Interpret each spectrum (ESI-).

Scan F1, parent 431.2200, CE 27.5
78.9590 : 52 O3P-, 96.9696 : 6 H2O4P-, 150.9802 : 2, 152.9958 : 100 C3H6O5P-, 153.9994 : 1, 171.0063 : 4 C3H8O6P-, 431.2201 : 8 precursor
Annotation?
[M-H]- of LPA 18:3, C21H37O7P.

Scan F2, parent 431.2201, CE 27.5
78.9590 : 70 O3P-, 96.9696 : 5 H2O4P-, 150.9802 : 2, 152.9958 : 100 C3H6O5P-, 153.9990 : 1, 171.0062 : 2, 431.2201 : 14 precursor
Which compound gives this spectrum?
[M-H]- of LPA 18:3, C21H37O7P.

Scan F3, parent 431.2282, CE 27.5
59.0137 : 100 C2H3O2-, 60.0170 : 1, 61.9882 : 1, 71.0138 : 18 C3H3O2-, 72.9930 : 2, 73.0294 : 14 C3H5O2-, 75.0086 : 4, 83.0138 : 3, 85.0294 : 5 C4H5O2-, 87.0087 : 4 C3H3O3-, 89.0244 : 8 C3H5O3-, 93.0345 : 4 C6H5O-, 95.0137 : 2, 99.0087 : 3, 101.0244 : 14 C4H5O3-, 113.0245 : 9 C5H5O3-, 119.0349 : 3, 123.0453 : 3, 131.0352 : 1, 134.0374 : 7, 137.0243 : 4, 143.0351 : 1, 147.0450 : 5 C9H7O2-, 148.0533 : 2, 149.0606 : 17 C9H9O2-, 161.0457 : 2, 173.0455 : 4 C7H9O5-, 175.0397 : 3, 181.0503 : 9 C9H9O4-, 191.0560 : 3, 193.0504 : 15 C10H9O4-, 209.1186 : 1, 219.0296 : 6 C11H7O5-, 249.0612 : 7 C9H13O8- (C12H22O lost), 387.1093 : 1, 413.0876 : 3
Best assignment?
Ion formula C21H35O9-; adduct and structure open.

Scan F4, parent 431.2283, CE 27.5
59.0138 : 100 C2H3O2-, 71.0138 : 6 C3H3O2-, 73.0296 : 1, 85.0297 : 1, 89.0245 : 7 C3H5O3-, 101.0244 : 3, 113.0244 : 3, 119.0351 : 2, 179.0568 : 1, 371.2083 : 2, 389.2192 : 1
Identity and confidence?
Ion formula C21H35O9-; adduct and structure open.

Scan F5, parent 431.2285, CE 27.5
59.0138 : 100 C2H3O2-, 60.0171 : 1, 71.0138 : 8 C3H3O2-, 73.0295 : 3 C3H5O2-, 83.0140 : 1, 85.0295 : 4 C4H5O2-, 89.0245 : 2 C3H5O3-, 101.0244 : 5 C4H5O3-, 113.0245 : 4 C5H5O3-, 155.1082 : 1, 161.0453 : 4 C6H9O5-, 227.1648 : 2, 268.0373 : 8, 269.0452 : 8, 371.2087 : 1 C19H31O7- (C2H4O2 lost), 389.2178 : 5
Best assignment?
Level 3: related to the [M+HCOO]- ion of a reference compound, CC(=O)C=CC1C(C)CC(OC2OC(CO)C(O)C(O)C2O)CC1(C)C, with +CH2 (+14.0157 Da). So [M+HCOO]- of C20H34O7. Suggests one more CH2 (methylated form or homolog). The link is tentative.

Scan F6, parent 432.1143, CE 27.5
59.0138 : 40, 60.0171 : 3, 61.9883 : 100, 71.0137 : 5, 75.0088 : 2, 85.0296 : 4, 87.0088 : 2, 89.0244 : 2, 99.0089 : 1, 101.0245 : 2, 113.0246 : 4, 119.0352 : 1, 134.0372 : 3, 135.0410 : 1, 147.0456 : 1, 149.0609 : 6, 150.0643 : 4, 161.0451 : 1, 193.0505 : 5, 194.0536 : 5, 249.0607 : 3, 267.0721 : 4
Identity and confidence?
No annotation.

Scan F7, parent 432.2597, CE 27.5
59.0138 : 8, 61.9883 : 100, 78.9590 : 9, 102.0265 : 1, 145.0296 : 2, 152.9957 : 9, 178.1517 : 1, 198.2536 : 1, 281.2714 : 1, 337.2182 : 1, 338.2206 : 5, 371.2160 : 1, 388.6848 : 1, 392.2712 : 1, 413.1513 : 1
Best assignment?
Not annotated.

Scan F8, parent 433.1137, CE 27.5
59.0138 : 34 C2H3O2-, 71.0138 : 12 C3H3O2-, 83.0138 : 9 C4H3O2-, 85.0293 : 5 C4H5O2-, 87.0087 : 17 C3H3O3-, 89.0244 : 6 C3H5O3-, 93.0345 : 12 C6H5O-, 97.0296 : 11 C5H5O2-, 101.0243 : 5 C4H5O3-, 109.0294 : 8 C6H5O2-, 111.0087 : 5 C5H3O3-, 119.0496 : 5 C8H7O-, 123.0450 : 10 C7H7O2-, 125.0246 : 8 C6H5O3-, 133.0296 : 10 C8H5O2-, 137.0244 : 57 C7H5O3-, 147.0451 : 5 C9H7O2-, 149.0247 : 6 C8H5O3-, 153.0195 : 16 C7H5O4-, 157.0656 : 5 C11H9O-, 164.0114 : 69, 165.0191 : 19 C8H5O4-, 181.0658 : 5 C13H9O-, 185.0603 : 11 C12H9O2-, 203.0712 : 13 C12H11O3-, 209.0605 : 9 C14H9O2-, 225.0557 : 6 C14H9O3-, 227.0711 : 8 C14H11O3-, 228.0428 : 8, 253.0504 : 100 C15H9O4- (C6H12O6 lost), 254.0534 : 9, 255.0664 : 7 C15H11O4- (C6H10O6 lost), 271.0610 : 88 C15H11O5- (C6H10O5 lost), 272.0652 : 8, 273.0767 : 41 C15H13O5- (C6H8O5 lost), 433.1151 : 16 precursor
Identity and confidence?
Likely formula C21H22O10 ([M-H]-, ion C21H21O10-).
Chance of each structure for C21H22O10 [M-H]-: 0.10 OCC1OC(OC2=Cc3c(O)cc(O)cc3OC2c2ccc(O)cc2)C(O)C(O)C1O | 0.06 OCC1OC2OC3C(c4ccc(O)cc4)Oc4cc(O)cc(O)c4C3OC2C(O)C1O (in silico) | 0.84 something else

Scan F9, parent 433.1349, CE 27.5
55.0187 : 1, 59.0138 : 2, 69.0345 : 2, 71.0138 : 2, 81.0346 : 5 C5H5O-, 83.0139 : 4, 85.0296 : 1, 89.0243 : 1, 113.0244 : 1, 125.0245 : 100 C6H5O3-, 126.0278 : 3, 267.0722 : 2, 433.1405 : 1 precursor
Best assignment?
Ion formula C18H25O12-; adduct and structure open. Class: Organooxygen compounds.

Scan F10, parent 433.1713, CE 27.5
57.0345 : 5 C3H5O-, 59.0138 : 53 C2H3O2-, 68.9981 : 1, 69.0345 : 6 C4H5O-, 71.0138 : 17 C3H3O2-, 72.9932 : 4 C2HO3-, 73.0293 : 3 C3H5O2-, 75.0087 : 15 C2H3O3-, 83.0138 : 2, 85.0295 : 17 C4H5O2-, 87.0088 : 6 C3H3O3-, 89.0244 : 6 C3H5O3-, 93.0346 : 2, 95.0139 : 5 C5H3O2-, 99.0088 : 8 C4H3O3-, 101.0243 : 4 C4H5O3-, 103.0038 : 1, 109.0292 : 1, 111.0814 : 1, 113.0245 : 18 C5H5O3-, 113.0610 : 1, 115.0037 : 2, 117.0197 : 3 C4H5O4-, 119.0500 : 1, 129.0195 : 1, 139.1129 : 10 C9H15O-, 173.0453 : 2, 175.0251 : 2, 183.1024 : 15 C10H15O3-, 231.0507 : 2, 249.0612 : 20 C9H13O8- (C10H16O3 lost), 267.0723 : 8 C9H15O9- (C10H14O2 lost), 313.0714 : 2, 391.2341 : 1, 415.1606 : 2 C19H27O10- (H2O lost), 433.1708 : 100 precursor
What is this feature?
Ion C19H29O11-; neutral C19H30O11, RDBE 5; structure open.

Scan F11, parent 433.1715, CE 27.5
59.0138 : 98 C2H3O2-, 71.0138 : 42 C3H3O2-, 73.0293 : 11 C3H5O2-, 75.0088 : 9 C2H3O3-, 83.0138 : 8 C4H3O2-, 85.0295 : 16 C4H5O2-, 87.0088 : 19 C3H3O3-, 89.0244 : 11 C3H5O3-, 93.0347 : 14 C6H5O-, 97.0294 : 8 C5H5O2-, 101.0244 : 20 C4H5O3-, 109.0295 : 7 C6H5O2-, 113.0246 : 16 C5H5O3-, 123.0448 : 8 C7H7O2-, 125.0246 : 8 C6H5O3-, 137.0245 : 35 C7H5O3-, 139.0768 : 8 C8H11O2-, 139.1126 : 12 C9H15O-, 149.0245 : 8 C8H5O3-, 149.0968 : 13 C10H13O-, 153.0191 : 7 C7H5O4-, 161.0456 : 15 C6H9O5-, 164.0114 : 38, 164.0476 : 7, 165.0196 : 11 C8H5O4-, 167.1077 : 72 C10H15O2-, 173.0461 : 8 C7H9O5-, 179.0709 : 8 C10H11O3-, 203.0710 : 8 C12H11O3-, 211.0974 : 48 C11H15O4-, 253.0505 : 63, 271.0612 : 51, 273.0766 : 22, 373.1499 : 100 C17H25O9- (C2H4O2 lost), 374.1542 : 10, 433.1689 : 8 precursor
Best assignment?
Ion formula C19H29O11-; adduct and structure open.

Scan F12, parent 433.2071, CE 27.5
59.0137 : 36 C2H3O2-, 71.0137 : 3, 73.0293 : 1, 75.0087 : 1, 85.0295 : 1, 87.0086 : 2, 89.0244 : 5 C3H5O3-, 91.0399 : 1, 101.0244 : 1, 113.0243 : 2, 116.9286 : 2, 131.0348 : 2, 139.1127 : 1, 149.0456 : 15 C5H9O5-, 165.1283 : 5 C11H17O-, 173.0454 : 2, 183.1388 : 100 C11H19O2-, 184.1421 : 5, 189.0018 : 3, 203.0173 : 4, 209.1180 : 2, 227.1285 : 5 C12H19O4-, 271.0977 : 1, 301.1654 : 41 C15H25O6- (C5H8O4 lost), 302.1688 : 3, 373.2236 : 1, 433.2073 : 5 precursor
Annotation?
Likely formula C20H34O10 ([M-H]-, ion C20H33O10-).

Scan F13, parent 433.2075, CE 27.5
59.0138 : 100 C2H3O2-, 60.0171 : 1, 61.9883 : 8, 71.0138 : 5 C3H3O2-, 73.0295 : 1, 85.0296 : 2, 87.0087 : 1, 89.0243 : 4 C3H5O3-, 101.0244 : 3, 113.0244 : 2, 119.0353 : 1, 161.0459 : 1, 255.0301 : 1, 270.0157 : 2, 271.0246 : 7, 300.0274 : 7, 301.0351 : 1, 331.1776 : 1, 373.1885 : 1
Which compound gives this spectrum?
Ion formula C20H33O10-; adduct and structure open.

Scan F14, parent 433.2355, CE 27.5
78.9590 : 52 O3P-, 96.9695 : 6 H2O4P-, 150.9800 : 2, 152.9957 : 100 C3H6O5P-, 153.9990 : 1, 171.0063 : 4 C3H8O6P-, 279.2325 : 1, 433.2354 : 8 precursor
Which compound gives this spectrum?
Likely formula C21H39O7P ([M-H]-, ion C21H38O7P-). Class: Glycerophospholipids.

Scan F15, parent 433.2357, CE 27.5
78.9590 : 52 O3P-, 96.9696 : 6 H2O4P-, 150.9797 : 2, 152.9958 : 100 C3H6O5P-, 153.9996 : 1, 171.0065 : 4 C3H8O6P-, 279.2326 : 1, 433.2354 : 8 precursor
Best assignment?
Likely formula C21H39O7P ([M-H]-, ion C21H38O7P-). Class: Glycerophospholipids.

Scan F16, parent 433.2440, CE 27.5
59.0138 : 100 C2H3O2-, 71.0137 : 3, 87.0086 : 2, 89.0245 : 4, 101.0245 : 2, 113.0243 : 1, 119.0352 : 2, 121.0299 : 1, 179.0561 : 1
Best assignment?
Ion formula C21H37O9-; adduct and structure open.

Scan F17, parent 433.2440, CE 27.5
59.0138 : 100 C2H3O2-, 60.0170 : 1, 71.0138 : 3, 87.0088 : 2, 89.0244 : 5 C3H5O3-, 101.0245 : 1, 113.0247 : 1, 119.0353 : 1, 179.0563 : 1
What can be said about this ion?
Ion formula C21H37O9-; adduct and structure open.

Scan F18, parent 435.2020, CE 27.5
57.0344 : 2, 59.0137 : 13 C2H3O2-, 69.0344 : 1, 72.0216 : 4, 76.0289 : 1, 107.1081 : 1, 129.0177 : 2, 177.0052 : 1, 259.2062 : 5 C18H27O- (C5H4O7 lost), 261.2220 : 83, 262.2243 : 8, 285.2199 : 2, 287.2024 : 7 C19H27O2- (C4H4O6 lost), 303.2324 : 24 C20H31O2- (C3O6 lost), 304.2365 : 2, 305.2119 : 51 C19H29O3- (C4H2O5 lost), 306.2148 : 6, 331.1917 : 17 C20H27O4- (C3H4O4 lost), 332.1989 : 1, 345.2061 : 2, 347.2223 : 100 C21H31O4- (C2O4 lost), 348.2273 : 9, 349.2015 : 39 C20H29O5- (C3H2O3 lost), 350.2065 : 2, 391.2124 : 48 C22H31O6- (CO2 lost), 392.2190 : 3
What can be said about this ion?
Likely formula C23H32O8 ([M-H]-, ion C23H31O8-).
